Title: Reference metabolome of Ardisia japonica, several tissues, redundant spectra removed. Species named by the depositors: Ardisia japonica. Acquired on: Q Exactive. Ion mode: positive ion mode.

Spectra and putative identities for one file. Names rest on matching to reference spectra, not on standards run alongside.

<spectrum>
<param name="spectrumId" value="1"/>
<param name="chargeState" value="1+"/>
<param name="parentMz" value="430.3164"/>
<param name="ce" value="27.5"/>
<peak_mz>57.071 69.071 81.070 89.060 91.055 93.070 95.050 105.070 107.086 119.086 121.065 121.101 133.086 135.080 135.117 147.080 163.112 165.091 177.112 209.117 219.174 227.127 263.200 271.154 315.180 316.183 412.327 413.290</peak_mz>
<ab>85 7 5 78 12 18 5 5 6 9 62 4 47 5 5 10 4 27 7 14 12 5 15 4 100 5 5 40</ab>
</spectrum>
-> Likely formula C23H40O6 ([M+NH4]+, ion C23H44NO6+). Confidence 0.97.
Annotated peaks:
  57.071: C4H9+
  69.071: C5H9+
  81.070: C6H9+
  91.055: C7H7+
  93.070: C7H9+
  95.050: C6H7O+
  105.070: C8H9+
  107.086: C8H11+
  119.086: C9H11+
  121.065: C8H9O+
  121.101: C9H13+
  135.080: C9H11O+
  135.117: C10H15+
  147.080: C10H11O+
  163.112: C11H15O+
  165.091: C10H13O2+
  209.117: C12H17O3+
  219.174: C15H23O+
  227.127: C12H19O4+
  271.154: C14H23O5+ (C9H21NO lost)
  315.180: C16H27O6+ (C7H17N lost)
  413.290: C23H41O6+ (NH3 lost)

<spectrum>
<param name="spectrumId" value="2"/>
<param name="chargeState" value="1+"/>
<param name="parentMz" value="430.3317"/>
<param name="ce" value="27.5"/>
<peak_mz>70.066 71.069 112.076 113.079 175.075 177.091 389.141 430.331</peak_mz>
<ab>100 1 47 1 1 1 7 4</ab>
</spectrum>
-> Composition C27H44NO3+; not identified further. Confidence 0.96.
Annotated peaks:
  70.066: C4H8N+
  112.076: C6H10NO+
  430.331: precursor

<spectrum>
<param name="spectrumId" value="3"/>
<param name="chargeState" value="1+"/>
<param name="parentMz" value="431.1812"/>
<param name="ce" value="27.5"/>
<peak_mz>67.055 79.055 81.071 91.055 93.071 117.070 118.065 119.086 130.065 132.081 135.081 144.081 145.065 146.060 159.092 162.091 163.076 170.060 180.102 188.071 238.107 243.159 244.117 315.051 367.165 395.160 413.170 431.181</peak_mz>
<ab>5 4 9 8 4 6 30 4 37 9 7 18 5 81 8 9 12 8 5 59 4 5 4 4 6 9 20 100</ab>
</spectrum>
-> Likely formula C22H26N2O7 ([M+H]+, ion C22H27N2O7+). Likely class: Carboxylic acids and derivatives. Confidence 0.91.
Annotated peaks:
  67.055: C5H7+
  79.055: C6H7+
  81.071: C6H9+
  91.055: C7H7+
  93.071: C7H9+
  117.070: C9H9+
  118.065: C8H8N+
  119.086: C9H11+
  130.065: C9H8N+
  132.081: C9H10N+
  135.081: C9H11O+
  144.081: C10H10N+
  145.065: C10H9O+
  146.060: C9H8NO+
  159.092: C10H11N2+
  162.091: C10H12NO+
  163.076: C10H11O2+
  170.060: C11H8NO+
  180.102: C10H14NO2+
  188.071: C11H10NO2+
  238.107: C12H16NO4+ (C10H11NO3 lost)
  244.117: C11H18NO5+ (C11H9NO2 lost)
  315.051: C16H11O7+ (C6H16N2 lost)
  367.165: C21H23N2O4+ (CH2O2 + H2O lost)
  395.160: C22H23N2O5+ (2 H2O lost)
  413.170: C22H25N2O6+ (H2O lost)
  431.181: precursor

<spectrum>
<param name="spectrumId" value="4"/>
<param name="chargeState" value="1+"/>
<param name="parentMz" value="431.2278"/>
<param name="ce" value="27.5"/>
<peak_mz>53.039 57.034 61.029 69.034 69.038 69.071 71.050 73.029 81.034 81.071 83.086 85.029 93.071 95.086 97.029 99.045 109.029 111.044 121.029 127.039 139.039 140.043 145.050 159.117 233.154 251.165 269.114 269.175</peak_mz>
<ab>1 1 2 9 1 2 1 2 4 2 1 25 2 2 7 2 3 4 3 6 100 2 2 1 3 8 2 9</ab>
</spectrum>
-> Likely formula C21H34O9 ([M+H]+, ion C21H35O9+). Confidence 0.97.
Annotated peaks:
  69.034: C4H5O+
  85.029: C4H5O2+
  97.029: C5H5O2+
  127.039: C6H7O3+
  139.039: C7H7O3+
  251.165: C15H23O3+ (C6H12O6 lost)
  269.175: C15H25O4+ (C6H10O5 lost)

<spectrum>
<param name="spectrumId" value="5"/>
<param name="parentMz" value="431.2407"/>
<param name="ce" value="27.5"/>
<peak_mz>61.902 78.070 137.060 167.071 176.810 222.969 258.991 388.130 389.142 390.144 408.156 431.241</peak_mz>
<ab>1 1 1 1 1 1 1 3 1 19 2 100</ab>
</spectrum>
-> Unknown.

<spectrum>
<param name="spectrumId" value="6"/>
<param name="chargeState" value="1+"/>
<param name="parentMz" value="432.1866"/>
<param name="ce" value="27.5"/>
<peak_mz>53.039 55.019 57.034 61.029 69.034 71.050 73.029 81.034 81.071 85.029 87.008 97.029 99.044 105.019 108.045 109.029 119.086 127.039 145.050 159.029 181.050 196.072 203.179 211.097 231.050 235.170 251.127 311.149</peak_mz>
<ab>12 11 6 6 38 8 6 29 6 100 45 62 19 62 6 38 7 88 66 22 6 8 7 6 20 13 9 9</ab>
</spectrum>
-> C19H26O10, [M+NH4]+: OC1C(Oc2cc(C)c(O)cc2C(C)C)OC(COC(=O)CC(=O)O)C(O)C1O or an isomer (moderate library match). Belongs to Lipids and lipid-like molecules > Prenol lipids.
Annotated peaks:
  53.039: C4H5+
  55.019: C3H3O+
  57.034: C3H5O+
  61.029: C2H5O2+
  69.034: C4H5O+
  71.050: C4H7O+
  73.029: C3H5O2+
  81.034: C5H5O+
  85.029: C4H5O2+
  87.008: C3H3O3+
  97.029: C5H5O2+
  99.044: C5H7O2+
  105.019: C3H5O4+
  108.045: C6H6NO+
  109.029: C6H5O2+
  127.039: C6H7O3+
  145.050: C6H9O4+
  159.029: C6H7O5+
  231.050: C9H11O7+

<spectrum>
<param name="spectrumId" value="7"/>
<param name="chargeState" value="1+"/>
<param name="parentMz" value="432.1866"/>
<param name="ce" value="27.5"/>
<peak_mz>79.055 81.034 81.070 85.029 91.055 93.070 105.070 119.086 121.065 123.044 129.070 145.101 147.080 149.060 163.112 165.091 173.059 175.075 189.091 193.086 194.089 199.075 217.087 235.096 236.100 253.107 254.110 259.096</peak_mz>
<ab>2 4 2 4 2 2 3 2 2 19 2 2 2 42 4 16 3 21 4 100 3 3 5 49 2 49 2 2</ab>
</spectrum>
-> Likely formula C19H26O10 ([M+NH4]+, ion C19H30NO10+). Confidence 0.99.
Annotated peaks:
  81.034: C5H5O+
  85.029: C4H5O2+
  123.044: C7H7O2+
  149.060: C9H9O2+
  165.091: C10H13O2+
  175.075: C11H11O2+
  193.086: C11H13O3+
  217.087: C13H13O3+
  235.096: C13H15O4+ (C6H15NO6 lost)
  253.107: C13H17O5+ (C6H13NO5 lost)

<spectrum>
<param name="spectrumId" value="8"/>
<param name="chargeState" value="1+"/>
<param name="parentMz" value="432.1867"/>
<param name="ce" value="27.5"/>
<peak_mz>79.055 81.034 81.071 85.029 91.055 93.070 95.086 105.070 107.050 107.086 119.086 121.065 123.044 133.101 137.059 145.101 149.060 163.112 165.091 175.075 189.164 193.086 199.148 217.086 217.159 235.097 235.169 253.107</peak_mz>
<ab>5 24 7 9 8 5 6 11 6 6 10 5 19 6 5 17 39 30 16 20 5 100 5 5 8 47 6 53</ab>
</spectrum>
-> Likely formula C19H26O10 ([M+NH4]+, ion C19H30NO10+). Confidence 0.99.
Annotated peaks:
  79.055: C6H7+
  81.034: C5H5O+
  81.071: C6H9+
  85.029: C4H5O2+
  91.055: C7H7+
  93.070: C7H9+
  95.086: C7H11+
  105.070: C8H9+
  107.050: C7H7O+
  107.086: C8H11+
  119.086: C9H11+
  121.065: C8H9O+
  123.044: C7H7O2+
  133.101: C10H13+
  137.059: C8H9O2+
  145.101: C11H13+
  149.060: C9H9O2+
  163.112: C11H15O+
  165.091: C10H13O2+
  175.075: C11H11O2+
  189.164: C14H21+
  193.086: C11H13O3+
  199.148: C15H19+
  217.086: C13H13O3+
  217.159: C15H21O+
  235.097: C13H15O4+ (C6H15NO6 lost)
  235.169: C15H23O2+ (C4H7NO8 lost)
  253.107: C13H17O5+ (C6H13NO5 lost)

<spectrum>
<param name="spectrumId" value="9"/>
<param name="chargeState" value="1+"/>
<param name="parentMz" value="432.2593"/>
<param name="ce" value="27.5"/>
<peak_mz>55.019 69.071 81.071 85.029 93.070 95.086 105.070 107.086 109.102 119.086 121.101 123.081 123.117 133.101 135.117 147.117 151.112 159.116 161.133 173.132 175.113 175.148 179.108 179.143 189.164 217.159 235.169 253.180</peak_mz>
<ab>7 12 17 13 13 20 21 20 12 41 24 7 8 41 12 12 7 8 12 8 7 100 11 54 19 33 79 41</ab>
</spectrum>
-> Likely formula C21H34O8 ([M+NH4]+, ion C21H38NO8+). Likely class: Prenol lipids. Confidence 0.94.
Annotated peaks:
  55.019: C3H3O+
  69.071: C5H9+
  81.071: C6H9+
  85.029: C4H5O2+
  93.070: C7H9+
  95.086: C7H11+
  105.070: C8H9+
  107.086: C8H11+
  109.102: C8H13+
  119.086: C9H11+
  121.101: C9H13+
  123.081: C8H11O+
  123.117: C9H15+
  133.101: C10H13+
  135.117: C10H15+
  147.117: C11H15+
  151.112: C10H15O+
  159.116: C12H15+
  161.133: C12H17+
  173.132: C13H17+
  175.113: C12H15O+
  175.148: C13H19+
  179.108: C11H15O2+
  179.143: C12H19O+
  189.164: C14H21+
  217.159: C15H21O+
  235.169: C15H23O2+ (C6H15NO6 lost)
  253.180: C15H25O3+ (C6H13NO5 lost)

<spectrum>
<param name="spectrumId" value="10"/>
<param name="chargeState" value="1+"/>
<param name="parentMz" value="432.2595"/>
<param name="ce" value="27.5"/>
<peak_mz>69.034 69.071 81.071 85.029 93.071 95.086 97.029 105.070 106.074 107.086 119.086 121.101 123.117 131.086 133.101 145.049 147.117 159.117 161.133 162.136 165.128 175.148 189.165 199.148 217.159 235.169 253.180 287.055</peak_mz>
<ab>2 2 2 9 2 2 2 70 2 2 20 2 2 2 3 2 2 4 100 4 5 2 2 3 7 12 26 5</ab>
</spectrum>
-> Likely formula C21H34O8 ([M+NH4]+, ion C21H38NO8+). Likely class: Prenol lipids. Confidence 0.93.
Annotated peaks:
  85.029: C4H5O2+
  105.070: C8H9+
  119.086: C9H11+
  159.117: C12H15+
  161.133: C12H17+
  165.128: C11H17O+
  217.159: C15H21O+
  235.169: C15H23O2+ (C6H15NO6 lost)
  253.180: C15H25O3+ (C6H13NO5 lost)

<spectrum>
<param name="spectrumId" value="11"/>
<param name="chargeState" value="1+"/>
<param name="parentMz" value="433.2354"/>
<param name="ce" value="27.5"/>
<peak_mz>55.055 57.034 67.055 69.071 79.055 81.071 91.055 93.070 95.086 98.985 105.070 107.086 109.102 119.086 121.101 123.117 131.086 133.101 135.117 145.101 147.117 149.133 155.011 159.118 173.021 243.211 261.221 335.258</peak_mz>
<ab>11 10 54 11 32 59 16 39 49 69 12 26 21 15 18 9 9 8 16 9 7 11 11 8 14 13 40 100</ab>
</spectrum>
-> Likely formula C21H37O7P ([M+H]+, ion C21H38O7P+). Likely class: Glycerophospholipids. Confidence 0.92.
Annotated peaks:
  55.055: C4H7+
  57.034: C3H5O+
  67.055: C5H7+
  69.071: C5H9+
  79.055: C6H7+
  81.071: C6H9+
  91.055: C7H7+
  93.070: C7H9+
  95.086: C7H11+
  98.985: H4O4P+
  105.070: C8H9+
  107.086: C8H11+
  109.102: C8H13+
  119.086: C9H11+
  121.101: C9H13+
  123.117: C9H15+
  131.086: C10H11+
  133.101: C10H13+
  135.117: C10H15+
  145.101: C11H13+
  147.117: C11H15+
  149.133: C11H17+
  155.011: C3H8O5P+
  159.118: C12H15+
  173.021: C3H10O6P+
  243.211: C18H27+ (C3H11O7P lost)
  261.221: C18H29O+ (C3H9O6P lost)
  335.258: C21H35O3+ (H3PO4 lost)

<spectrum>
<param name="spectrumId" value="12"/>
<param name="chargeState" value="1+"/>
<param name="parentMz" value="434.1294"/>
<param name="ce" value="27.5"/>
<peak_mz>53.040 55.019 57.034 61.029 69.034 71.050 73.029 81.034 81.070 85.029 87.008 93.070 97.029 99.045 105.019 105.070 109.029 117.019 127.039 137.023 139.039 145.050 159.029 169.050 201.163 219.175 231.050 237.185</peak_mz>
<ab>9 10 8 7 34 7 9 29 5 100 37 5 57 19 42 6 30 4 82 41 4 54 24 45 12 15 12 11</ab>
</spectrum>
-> Likely formula C17H20O12 ([M+NH4]+, ion C17H24NO12+). Confidence 0.98.
Annotated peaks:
  53.040: C4H5+
  55.019: C3H3O+
  57.034: C3H5O+
  61.029: C2H5O2+
  69.034: C4H5O+
  71.050: C4H7O+
  73.029: C3H5O2+
  81.034: C5H5O+
  81.070: C6H9+
  85.029: C4H5O2+
  87.008: C3H3O3+
  93.070: C7H9+
  97.029: C5H5O2+
  99.045: C5H7O2+
  105.019: C3H5O4+
  105.070: C8H9+
  109.029: C6H5O2+
  117.019: C4H5O4+
  127.039: C6H7O3+
  137.023: C7H5O3+
  139.039: C7H7O3+
  145.050: C6H9O4+
  159.029: C6H7O5+
  169.050: C8H9O4+
  231.050: C9H11O7+

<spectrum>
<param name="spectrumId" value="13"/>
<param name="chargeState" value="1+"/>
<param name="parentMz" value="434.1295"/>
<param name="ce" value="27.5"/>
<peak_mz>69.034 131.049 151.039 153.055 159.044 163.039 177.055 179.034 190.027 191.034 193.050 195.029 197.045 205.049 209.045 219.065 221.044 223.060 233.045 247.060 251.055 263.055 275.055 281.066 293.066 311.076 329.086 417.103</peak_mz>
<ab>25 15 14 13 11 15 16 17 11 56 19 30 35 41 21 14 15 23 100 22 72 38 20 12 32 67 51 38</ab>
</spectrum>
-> Best ion formula, uncertain: C17H24NO12+. Confidence 0.83.
Annotated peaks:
  69.034: C4H5O+
  131.049: C9H7O+
  151.039: C8H7O3+
  153.055: C8H9O3+
  159.044: C10H7O2+
  163.039: C9H7O3+
  177.055: C10H9O3+
  179.034: C9H7O4+
  190.027: C10H6O4+•
  191.034: C10H7O4+
  193.050: C10H9O4+
  195.029: C9H7O5+
  197.045: C9H9O5+
  205.049: C11H9O4+
  209.045: C10H9O5+
  219.065: C12H11O4+
  221.044: C11H9O5+
  223.060: C11H11O5+
  233.045: C12H9O5+
  251.055: C12H11O6+ (C5H13NO6 lost)
  275.055: C14H11O6+ (C3H13NO6 lost)
  281.066: C13H13O7+ (C4H11NO5 lost)
  293.066: C14H13O7+ (C3H11NO5 lost)
  311.076: C14H15O8+ (C3H9NO4 lost)
  329.086: C14H17O9+ (C3H7NO3 lost)
  417.103: C17H21O12+ (NH3 lost)

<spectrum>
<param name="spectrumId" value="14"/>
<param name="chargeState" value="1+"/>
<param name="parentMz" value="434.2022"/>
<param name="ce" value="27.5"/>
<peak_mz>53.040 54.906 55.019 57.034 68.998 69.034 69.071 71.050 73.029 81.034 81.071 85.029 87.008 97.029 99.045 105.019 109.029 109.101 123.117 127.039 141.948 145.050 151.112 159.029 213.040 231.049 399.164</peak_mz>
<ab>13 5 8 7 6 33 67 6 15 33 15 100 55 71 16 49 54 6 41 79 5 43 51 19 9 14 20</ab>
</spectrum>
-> Likely formula C19H28O10 ([M+NH4]+, ion C19H32NO10+). Confidence 0.99.
Annotated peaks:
  53.040: C4H5+
  55.019: C3H3O+
  57.034: C3H5O+
  68.998: C3HO2+
  69.034: C4H5O+
  69.071: C5H9+
  73.029: C3H5O2+
  81.034: C5H5O+
  81.071: C6H9+
  85.029: C4H5O2+
  87.008: C3H3O3+
  97.029: C5H5O2+
  99.045: C5H7O2+
  105.019: C3H5O4+
  109.029: C6H5O2+
  109.101: C8H13+
  123.117: C9H15+
  127.039: C6H7O3+
  145.050: C6H9O4+
  151.112: C10H15O+
  159.029: C6H7O5+
  213.040: C9H9O6+
  231.049: C9H11O7+

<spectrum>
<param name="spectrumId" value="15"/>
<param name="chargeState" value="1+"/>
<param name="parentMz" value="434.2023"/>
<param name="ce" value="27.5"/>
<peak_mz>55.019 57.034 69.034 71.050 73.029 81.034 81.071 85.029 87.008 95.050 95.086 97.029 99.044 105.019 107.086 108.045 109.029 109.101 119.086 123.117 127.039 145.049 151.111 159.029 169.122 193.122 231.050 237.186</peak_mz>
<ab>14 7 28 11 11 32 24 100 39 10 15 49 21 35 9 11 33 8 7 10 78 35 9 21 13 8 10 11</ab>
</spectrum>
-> Likely formula C19H28O10 ([M+NH4]+, ion C19H32NO10+). Confidence 0.95.
Annotated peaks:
  55.019: C3H3O+
  57.034: C3H5O+
  69.034: C4H5O+
  71.050: C4H7O+
  73.029: C3H5O2+
  81.034: C5H5O+
  81.071: C6H9+
  85.029: C4H5O2+
  87.008: C3H3O3+
  95.050: C6H7O+
  95.086: C7H11+
  97.029: C5H5O2+
  99.044: C5H7O2+
  105.019: C3H5O4+
  107.086: C8H11+
  109.029: C6H5O2+
  109.101: C8H13+
  119.086: C9H11+
  123.117: C9H15+
  127.039: C6H7O3+
  145.049: C6H9O4+
  151.111: C10H15O+
  159.029: C6H7O5+
  169.122: C10H17O2+
  193.122: C12H17O2+
  231.050: C9H11O7+
  237.186: C15H25O2+ (C4H7NO8 lost)

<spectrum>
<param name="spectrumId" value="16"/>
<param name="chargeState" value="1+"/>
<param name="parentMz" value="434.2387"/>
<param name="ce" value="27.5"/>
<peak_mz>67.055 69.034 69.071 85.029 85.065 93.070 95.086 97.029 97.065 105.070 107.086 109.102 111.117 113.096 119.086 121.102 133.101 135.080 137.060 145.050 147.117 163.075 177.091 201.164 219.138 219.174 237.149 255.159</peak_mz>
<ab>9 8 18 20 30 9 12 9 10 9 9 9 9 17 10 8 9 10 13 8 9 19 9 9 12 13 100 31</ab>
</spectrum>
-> Likely formula C20H32O9 ([M+NH4]+, ion C20H36NO9+). Confidence 0.99.
Annotated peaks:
  67.055: C5H7+
  69.034: C4H5O+
  69.071: C5H9+
  85.029: C4H5O2+
  85.065: C5H9O+
  93.070: C7H9+
  95.086: C7H11+
  97.029: C5H5O2+
  97.065: C6H9O+
  105.070: C8H9+
  107.086: C8H11+
  109.102: C8H13+
  111.117: C8H15+
  113.096: C7H13O+
  119.086: C9H11+
  121.102: C9H13+
  133.101: C10H13+
  135.080: C9H11O+
  137.060: C8H9O2+
  145.050: C6H9O4+
  147.117: C11H15+
  163.075: C10H11O2+
  177.091: C11H13O2+
  201.164: C15H21+
  219.138: C14H19O2+
  219.174: C15H23O+
  237.149: C14H21O3+ (C6H15NO6 lost)
  255.159: C14H23O4+ (C6H13NO5 lost)

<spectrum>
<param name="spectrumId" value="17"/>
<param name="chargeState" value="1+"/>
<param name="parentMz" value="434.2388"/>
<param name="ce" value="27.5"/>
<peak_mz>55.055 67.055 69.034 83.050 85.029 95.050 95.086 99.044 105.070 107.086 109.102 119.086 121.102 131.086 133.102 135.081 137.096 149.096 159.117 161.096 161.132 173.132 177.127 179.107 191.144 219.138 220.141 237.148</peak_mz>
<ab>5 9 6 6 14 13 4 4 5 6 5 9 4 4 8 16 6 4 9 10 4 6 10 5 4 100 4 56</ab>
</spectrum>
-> Level 3: related to the [M+NH4]+ ion of a known compound, CC(=O)CCC1=C(C)C(OC2OC(CO)C(O)C(O)C2O)C(O)CC1(C)C, with +CO (+27.9949 Da). Formula C20H32O9, [M+NH4]+. The formula is firmer than the structure.
Annotated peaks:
  55.055: C4H7+
  67.055: C5H7+
  69.034: C4H5O+
  83.050: C5H7O+
  85.029: C4H5O2+
  95.050: C6H7O+
  95.086: C7H11+
  99.044: C5H7O2+
  105.070: C8H9+
  107.086: C8H11+
  109.102: C8H13+
  119.086: C9H11+
  121.102: C9H13+
  131.086: C10H11+
  133.102: C10H13+
  135.081: C9H11O+
  137.096: C9H13O+
  149.096: C10H13O+
  161.096: C11H13O+
  173.132: C13H17+
  177.127: C12H17O+
  179.107: C11H15O2+
  191.144: C13H19O+
  219.138: C14H19O2+
  237.148: C14H21O3+ (C6H15NO6 lost)

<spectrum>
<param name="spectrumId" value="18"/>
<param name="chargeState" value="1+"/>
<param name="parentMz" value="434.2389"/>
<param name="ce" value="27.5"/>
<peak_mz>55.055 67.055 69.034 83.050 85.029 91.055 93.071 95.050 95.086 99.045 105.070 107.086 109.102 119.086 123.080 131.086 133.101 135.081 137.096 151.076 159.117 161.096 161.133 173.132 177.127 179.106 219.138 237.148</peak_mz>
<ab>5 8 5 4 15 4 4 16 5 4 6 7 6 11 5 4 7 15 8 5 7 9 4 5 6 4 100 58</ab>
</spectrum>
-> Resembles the [M+NH4]+ spectrum of a known compound (CC(=O)CCC1=C(C)C(OC2OC(CO)C(O)C(O)C2O)C(O)CC1(C)C, m/z 406.2435); the precursor differs by +CO. Likely C20H32O9, observed as [M+NH4]+. The link is tentative.
Annotated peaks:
  55.055: C4H7+
  67.055: C5H7+
  69.034: C4H5O+
  83.050: C5H7O+
  85.029: C4H5O2+
  91.055: C7H7+
  93.071: C7H9+
  95.050: C6H7O+
  95.086: C7H11+
  99.045: C5H7O2+
  105.070: C8H9+
  107.086: C8H11+
  109.102: C8H13+
  119.086: C9H11+
  123.080: C8H11O+
  131.086: C10H11+
  133.101: C10H13+
  135.081: C9H11O+
  137.096: C9H13O+
  151.076: C9H11O2+
  161.096: C11H13O+
  173.132: C13H17+
  177.127: C12H17O+
  179.106: C11H15O2+
  219.138: C14H19O2+
  237.148: C14H21O3+ (C6H15NO6 lost)

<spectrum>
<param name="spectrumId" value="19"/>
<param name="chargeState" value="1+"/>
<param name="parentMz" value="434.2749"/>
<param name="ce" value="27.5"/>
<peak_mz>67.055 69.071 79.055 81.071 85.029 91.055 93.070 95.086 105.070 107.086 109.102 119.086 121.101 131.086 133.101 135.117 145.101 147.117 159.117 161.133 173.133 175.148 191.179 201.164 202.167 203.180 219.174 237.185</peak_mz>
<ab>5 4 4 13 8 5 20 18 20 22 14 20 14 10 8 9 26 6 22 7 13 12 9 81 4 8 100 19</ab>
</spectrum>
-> Level 3: related to the [M+NH4]+ ion of Atractyloside A, CC(C)(OC1OC(CO)C(O)C(O)C1O)C1CCC(O)(CO)C2CC(=O)C(C)(O)C2C1, with -O2 (-31.9898 Da). So [M+NH4]+ of C21H36O8. Reads as two oxygens fewer. The formula is firmer than the structure.
Annotated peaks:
  69.071: C5H9+
  79.055: C6H7+
  81.071: C6H9+
  85.029: C4H5O2+
  91.055: C7H7+
  93.070: C7H9+
  95.086: C7H11+
  105.070: C8H9+
  107.086: C8H11+
  109.102: C8H13+
  119.086: C9H11+
  121.101: C9H13+
  131.086: C10H11+
  133.101: C10H13+
  135.117: C10H15+
  145.101: C11H13+
  147.117: C11H15+
  159.117: C12H15+
  161.133: C12H17+
  173.133: C13H17+
  191.179: C14H23+
  201.164: C15H21+
  219.174: C15H23O+
  237.185: C15H25O2+ (C6H15NO6 lost)

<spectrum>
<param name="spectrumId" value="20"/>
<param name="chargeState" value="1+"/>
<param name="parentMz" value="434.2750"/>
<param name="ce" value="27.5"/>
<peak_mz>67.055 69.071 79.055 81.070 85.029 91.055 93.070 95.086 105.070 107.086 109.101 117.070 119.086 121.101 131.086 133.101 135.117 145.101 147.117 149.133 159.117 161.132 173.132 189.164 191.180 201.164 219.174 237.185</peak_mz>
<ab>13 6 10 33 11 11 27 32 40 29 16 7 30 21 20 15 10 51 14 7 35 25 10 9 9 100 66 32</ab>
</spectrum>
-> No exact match. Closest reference: a known compound, CC(=O)CCC1=C(C)C(OC2OC(CO)C(O)C(O)C2O)C(O)CC1(C)C ([M+NH4]+ 406.2435), shifted by +28.0313 (+C2H4). Ion C21H40NO8+, neutral C21H36O8. Treat the relationship as a lead only.
Annotated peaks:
  67.055: C5H7+
  69.071: C5H9+
  79.055: C6H7+
  81.070: C6H9+
  85.029: C4H5O2+
  91.055: C7H7+
  93.070: C7H9+
  95.086: C7H11+
  105.070: C8H9+
  107.086: C8H11+
  109.101: C8H13+
  117.070: C9H9+
  119.086: C9H11+
  121.101: C9H13+
  131.086: C10H11+
  133.101: C10H13+
  135.117: C10H15+
  145.101: C11H13+
  147.117: C11H15+
  149.133: C11H17+
  159.117: C12H15+
  161.132: C12H17+
  173.132: C13H17+
  191.180: C14H23+
  201.164: C15H21+
  219.174: C15H23O+
  237.185: C15H25O2+ (C6H15NO6 lost)

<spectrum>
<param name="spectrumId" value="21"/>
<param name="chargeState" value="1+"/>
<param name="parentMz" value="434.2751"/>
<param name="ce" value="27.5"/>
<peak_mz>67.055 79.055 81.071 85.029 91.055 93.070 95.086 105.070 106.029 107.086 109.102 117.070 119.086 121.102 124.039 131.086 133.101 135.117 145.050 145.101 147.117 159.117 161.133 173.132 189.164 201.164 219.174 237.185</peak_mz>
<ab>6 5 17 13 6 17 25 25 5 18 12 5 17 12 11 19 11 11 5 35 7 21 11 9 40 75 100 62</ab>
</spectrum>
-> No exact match. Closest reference: Atractyloside A, CC(C)(OC1OC(CO)C(O)C(O)C1O)C1CCC(O)(CO)C2CC(=O)C(C)(O)C2C1 ([M+NH4]+ 466.2647), shifted by -31.9898 (-O2). Formula C21H36O8, [M+NH4]+. Treat the relationship as a lead only.
Annotated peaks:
  79.055: C6H7+
  81.071: C6H9+
  85.029: C4H5O2+
  91.055: C7H7+
  93.070: C7H9+
  95.086: C7H11+
  105.070: C8H9+
  107.086: C8H11+
  109.102: C8H13+
  117.070: C9H9+
  119.086: C9H11+
  121.102: C9H13+
  131.086: C10H11+
  133.101: C10H13+
  135.117: C10H15+
  145.101: C11H13+
  147.117: C11H15+
  159.117: C12H15+
  161.133: C12H17+
  173.132: C13H17+
  201.164: C15H21+
  219.174: C15H23O+
  237.185: C15H25O2+ (C6H15NO6 lost)

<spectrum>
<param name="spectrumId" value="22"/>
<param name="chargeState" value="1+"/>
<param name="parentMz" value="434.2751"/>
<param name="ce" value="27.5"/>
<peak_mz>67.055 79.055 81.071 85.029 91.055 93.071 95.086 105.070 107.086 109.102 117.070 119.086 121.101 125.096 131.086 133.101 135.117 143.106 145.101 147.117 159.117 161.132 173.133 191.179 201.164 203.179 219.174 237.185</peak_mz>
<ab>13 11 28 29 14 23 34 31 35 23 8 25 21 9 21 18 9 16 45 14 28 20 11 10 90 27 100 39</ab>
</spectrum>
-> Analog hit: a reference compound | CC(=O)CCC1=C(C)C(OC2OC(CO)C(O)C(O)C2O)C(O)CC1(C)C | [M+NH4]+ | delta +28.0313 | +C2H4. That gives C21H36O8 ([M+NH4]+). The link is tentative.
Annotated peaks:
  67.055: C5H7+
  79.055: C6H7+
  81.071: C6H9+
  85.029: C4H5O2+
  91.055: C7H7+
  93.071: C7H9+
  95.086: C7H11+
  105.070: C8H9+
  107.086: C8H11+
  109.102: C8H13+
  117.070: C9H9+
  119.086: C9H11+
  121.101: C9H13+
  125.096: C8H13O+
  131.086: C10H11+
  133.101: C10H13+
  135.117: C10H15+
  145.101: C11H13+
  147.117: C11H15+
  159.117: C12H15+
  161.132: C12H17+
  173.133: C13H17+
  191.179: C14H23+
  201.164: C15H21+
  219.174: C15H23O+
  237.185: C15H25O2+ (C6H15NO6 lost)
